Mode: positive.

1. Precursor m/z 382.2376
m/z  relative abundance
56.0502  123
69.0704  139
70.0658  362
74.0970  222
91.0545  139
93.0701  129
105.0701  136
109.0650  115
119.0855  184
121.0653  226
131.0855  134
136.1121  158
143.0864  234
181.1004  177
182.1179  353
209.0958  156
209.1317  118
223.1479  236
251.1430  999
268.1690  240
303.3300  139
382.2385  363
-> Composition C24H32NO3+; not identified further. Observed at 4.6 min.
Peak assignments: m/z 56.0502 C3H6N+; m/z 69.0704 C5H9+; m/z 70.0658 C4H8N+; m/z 74.0970 C4H12N+; m/z 91.0545 C7H7+; m/z 93.0701 C7H9+; m/z 105.0701 C8H9+; m/z 109.0650 C7H9O+; m/z 119.0855 C9H11+; m/z 121.0653 C8H9O+; m/z 131.0855 C10H11+; m/z 136.1121 C9H14N+; m/z 143.0864 C11H11+; m/z 182.1179 C10H16NO2+; m/z 209.0958 C15H13O+; m/z 223.1479 C17H19+; m/z 251.1430 C18H19O+; m/z 382.2385 C24H32NO3+ (precursor)

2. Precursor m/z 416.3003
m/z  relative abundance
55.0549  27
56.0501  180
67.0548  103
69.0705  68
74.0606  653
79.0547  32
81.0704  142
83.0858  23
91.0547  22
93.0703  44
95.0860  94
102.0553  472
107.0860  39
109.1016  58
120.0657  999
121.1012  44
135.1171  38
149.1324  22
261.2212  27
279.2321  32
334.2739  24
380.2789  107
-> Likely formula C22H41NO6 ([M+H]+, ion C22H42NO6+). Likely class: Carboxylic acids and derivatives. Observed at 4.6 min.
Peak assignments: m/z 56.0501 C3H6N+; m/z 67.0548 C5H7+; m/z 69.0705 C5H9+; m/z 74.0606 C3H8NO+; m/z 81.0704 C6H9+; m/z 93.0703 C7H9+; m/z 95.0860 C7H11+; m/z 102.0553 C4H8NO2+; m/z 109.1016 C8H13+; m/z 120.0657 C4H10NO3+; m/z 121.1012 C9H13+; m/z 380.2789 C22H38NO4+ (2 H2O lost)

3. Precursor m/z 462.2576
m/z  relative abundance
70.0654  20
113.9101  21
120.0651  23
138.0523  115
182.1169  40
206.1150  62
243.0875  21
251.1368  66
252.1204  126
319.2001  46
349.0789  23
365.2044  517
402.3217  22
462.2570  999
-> Likely formula C22H37N3O6 ([M+Na]+, ion C22H37N3NaO6+). Observed at 4.6 min.
Peak assignments: m/z 120.0651 C4H10NO3+; m/z 138.0523 C5H9NNaO2+; m/z 182.1169 C10H16NO2+; m/z 206.1150 C10H17NNaO2+; m/z 243.0875 C11H15O6+; m/z 251.1368 C11H20N2NaO3+; m/z 319.2001 C16H28N2NaO3+; m/z 365.2044 C17H30N2NaO5+ (C5H7NO lost); m/z 462.2570 C22H37N3NaO6+ (precursor)

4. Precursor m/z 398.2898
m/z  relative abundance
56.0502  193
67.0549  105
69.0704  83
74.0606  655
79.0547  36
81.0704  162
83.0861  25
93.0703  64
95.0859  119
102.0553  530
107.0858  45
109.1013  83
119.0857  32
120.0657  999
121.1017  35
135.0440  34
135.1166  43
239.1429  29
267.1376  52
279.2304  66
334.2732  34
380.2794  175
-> Level 3: related to FA 16:1 amide of homoserine, with +C2H2O (+42.0106 Da). Formula C22H39NO5, [M+H]+. Observed at 4.6 min.
Peak assignments: m/z 56.0502 C3H6N+; m/z 67.0549 C5H7+; m/z 69.0704 C5H9+; m/z 74.0606 C3H8NO+; m/z 79.0547 C6H7+; m/z 81.0704 C6H9+; m/z 83.0861 C6H11+; m/z 93.0703 C7H9+; m/z 95.0859 C7H11+; m/z 102.0553 C4H8NO2+; m/z 107.0858 C8H11+; m/z 109.1013 C8H13+; m/z 120.0657 C4H10NO3+; m/z 121.1017 C9H13+; m/z 135.1166 C10H15+; m/z 380.2794 C22H38NO4+ (H2O lost)

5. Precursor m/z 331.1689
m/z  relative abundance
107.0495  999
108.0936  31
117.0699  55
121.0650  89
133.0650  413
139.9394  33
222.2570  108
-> C23H23O2+ fits the precursor and fragments; [M+H]+ of C23H22O2. Structure not assigned. Observed at 4.8 min.
Peak assignments: m/z 107.0495 C7H7O+; m/z 117.0699 C9H9+; m/z 121.0650 C8H9O+; m/z 133.0650 C9H9O+

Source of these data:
Listed for the study as a whole: Botrytis cinerea, Bacillus subtilis
Instrument: Q Exactive HF
This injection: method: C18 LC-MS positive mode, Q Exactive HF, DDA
Dataset: Botrytis-Bacillus - Interaction
Accession: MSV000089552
